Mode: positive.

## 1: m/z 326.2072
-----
326.2079 (107) C16H28N3O4+ precursor
213.1233 (1000) C10H17N2O3+
211.1442 (330) C11H19N2O2+
183.1489 (287) C10H19N2O+
126.0549 (35)
122.0965 (63) C8H12N+
116.0705 (154) C5H10NO2+
105.0699 (46) C8H9+
98.0600 (37)
86.0964 (181) C5H12N+
-----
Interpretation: C16H28N3O4+; most likely C16H27N3O4 as [M+H]+. No structure assigned. Class: Polypeptides. (p = 0.97). Eluted at 0.7 min.
Structure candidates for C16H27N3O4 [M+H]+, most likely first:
  Ile-Pro-Pro, CCC(C)C(N)C(=O)N1CCCC1C(=O)N1CCCC1C(=O)O 47%
  Leu-Pro-Pro, CC(C)CC(N)C(=O)N1CCCC1C(=O)N1CCCC1C(=O)O 32%
  not listed 21%

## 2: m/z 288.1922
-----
242.1154 (22)
213.1595 (269) C11H21N2O2+ (C2H5NO2 lost)
189.1225 (20)
185.1647 (683) C10H21N2O+
175.1173 (24)
175.1071 (176) C7H15N2O3+
88.1121 (49) C5H14N+
86.0965 (1000) C5H12N+
85.0285 (61) C4H5O2+
84.0807 (20)
-----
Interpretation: C13H26N3O4+; most likely C13H25N3O4 as [M+H]+. No structure assigned. Class: Polypeptides. (p = 0.99). Eluted at 0.6 min.

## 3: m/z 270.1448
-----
270.1449 (1000) C12H20N3O4+ precursor
252.1341 (315) C12H18N3O3+ (H2O lost)
238.1186 (627) C11H16N3O3+ (CH4O lost)
192.1128 (34) C10H14N3O+ (C2H6O3 lost)
140.0452 (18)
125.0595 (27) C7H9O2+
114.0662 (617) C4H8N3O+
97.0648 (84) C6H9O+
95.0493 (17)
79.0544 (17)
-----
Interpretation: C12H20N3O4+; most likely C12H19N3O4 as [M+H]+. No structure assigned. (p = 0.86). Eluted at 0.6 min.

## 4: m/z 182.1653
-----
182.1651 (1000) C10H20N3+ precursor
165.1386 (764) C10H17N2+ (NH3 lost)
153.1385 (43) C9H17N2+ (CH3N lost)
141.1385 (45) C8H17N2+ (C2H3N lost)
138.1277 (195) C9H16N+ (CH4N2 lost)
125.1073 (121) C7H13N2+ (C3H7N lost)
123.0915 (21)
111.0916 (750) C6H11N2+ (C4H9N lost)
97.0760 (508) C5H9N2+ (C5H11N lost)
-----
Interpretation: C10H20N3+; most likely C10H19N3 as [M+H]+. No structure assigned. (p = 0.81). Eluted at 0.6 min.

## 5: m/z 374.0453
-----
374.0452 (1000) C11H17N3NaO6S2+ precursor
357.0194 (52) C11H14N2NaO6S2+ (NH3 lost)
356.0354 (125) C11H15N3NaO5S2+ (H2O lost)
329.0237 (304) C10H14N2NaO5S2+ (CH3NO lost)
310.1564 (29)
245.0031 (203) C6H10N2NaO3S2+
221.0545 (35)
203.0430 (71) C8H8N2NaO3+
152.0318 (86)
86.0965 (87) C5H12N+
-----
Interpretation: Composition C11H17N3NaO6S2+; not identified further. This ion alone may not settle the call. (p = 0.97). Eluted at 0.6 min.

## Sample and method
Organism: Tunicata
Instrument: 6545 Q-TOF LC/MS
Preparation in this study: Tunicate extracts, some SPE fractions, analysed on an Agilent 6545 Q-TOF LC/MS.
Material: tunicate
Method: Agilent 6545 Q-TOF LC/MS
Project: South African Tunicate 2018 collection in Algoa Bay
